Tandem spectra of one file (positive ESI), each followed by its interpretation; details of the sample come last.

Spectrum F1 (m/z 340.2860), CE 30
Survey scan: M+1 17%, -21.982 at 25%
80.9483 (10)
85.0827 (11)
99.0809 (13) (C6H11O+)
135.1173 (12) (C10H15+)
155.1433 (13) (C10H19O+)
179.1441 (100) (C12H19O+)
277.2175 (99) (C18H29O2+)
296.1432 (10)
340.2833 (40) (C20H38NO3+ precursor)
ID: Composition C20H38NO3+; not identified further. Confidence 0.99. Retention 1.2 min.
Structure candidates for C20H34O3 [M+NH4]+, most likely first: CCCCCc1oc(CCCCCCCCC(=O)O)c(C)c1C, p=0.24; 9-(5-hexyl-3-methylfuran-2-yl)nonanoic acid, CCCCCCc1cc(C)c(CCCCCCCCC(=O)O)o1, p=0.07; not listed, p=0.69

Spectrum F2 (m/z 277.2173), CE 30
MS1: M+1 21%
71.0857 (22) (C5H11+)
79.0546 (31) (C6H7+)
81.0704 (30) (C6H9+)
93.0703 (57) (C7H9+)
95.0856 (21) (C7H11+)
99.0806 (23) (C6H11O+)
107.0860 (33) (C8H11+)
121.1014 (37) (C9H13+)
133.1014 (13) (C10H13+)
135.1173 (50) (C10H15+)
149.1331 (17) (C11H17+)
161.1327 (13) (C12H17+)
179.1439 (51) (C12H19O+)
277.2171 (100) (C18H29O2+ precursor)
ID: Composition C18H29O2+; not identified further. Confidence 1.00. Co-elutes with F1, which gives this ion as a fragment: possibly formed in the source. Retention 1.2 min.

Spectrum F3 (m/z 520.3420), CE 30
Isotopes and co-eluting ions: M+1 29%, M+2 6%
86.0967 (16) (C5H12N+)
104.1074 (78) (C5H14NO+)
125.0002 (6) (C2H6O4P+)
184.0741 (100) (C5H15NO4P+)
502.3309 (9) (C26H49NO6P+)
520.3418 (42) (C26H51NO7P+ precursor)
ID: Lipid: LPC 18:2 (C26H50NO7P, [M+H]+). Retention 1.2 min.

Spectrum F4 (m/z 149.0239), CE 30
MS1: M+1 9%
75.9642 (1)
77.9418 (1)
83.9983 (1)
106.8642 (2)
121.0289 (25) (C7H5O2+)
121.0390 (3)
149.0239 (100) (C8H5O3+ precursor)
ID: Composition C8H5O3+; not identified further. Possibly formed in the source. Confidence 0.95. Retention 1.2 min.

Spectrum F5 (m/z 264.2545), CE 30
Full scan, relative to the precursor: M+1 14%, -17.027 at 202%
71.0858 (23) (C5H11+)
85.1014 (31) (C6H13+)
89.0600 (70)
107.0706 (100) (C4H11O3+)
141.1652 (2)
185.1899 (3)
247.2278 (32) (C14H31O3+)
ID: Ion C14H34NO3+, likely [M+NH4]+ of C14H30O3; structure open. Confidence 0.91. Retention 1.3 min.
Structure candidates for C14H30O3 [M+NH4]+, most likely first: 2-(2-decoxyethoxy)ethanol, CCCCCCCCCCOCCOCCO, p=0.42; 2-[2-(8-methylnonoxy)ethoxy]ethanol, CC(C)CCCCCCCOCCOCCO, p=0.05; 2-[2-(3-methylnonoxy)ethoxy]ethanol, CCCCCCC(C)CCOCCOCCO, p=0.04; 2-[2-(7-methylnonoxy)ethoxy]ethanol, CCC(C)CCCCCCOCCOCCO, p=0.03; not listed, p=0.46

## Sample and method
Species: Homo sapiens
Instrument: Thermo Q Exactive Plus Orbitrap
Sample: time: time point 8; method: CSH, positive mode; material: jejunum lumen supernatant; factor: Time point 8
Data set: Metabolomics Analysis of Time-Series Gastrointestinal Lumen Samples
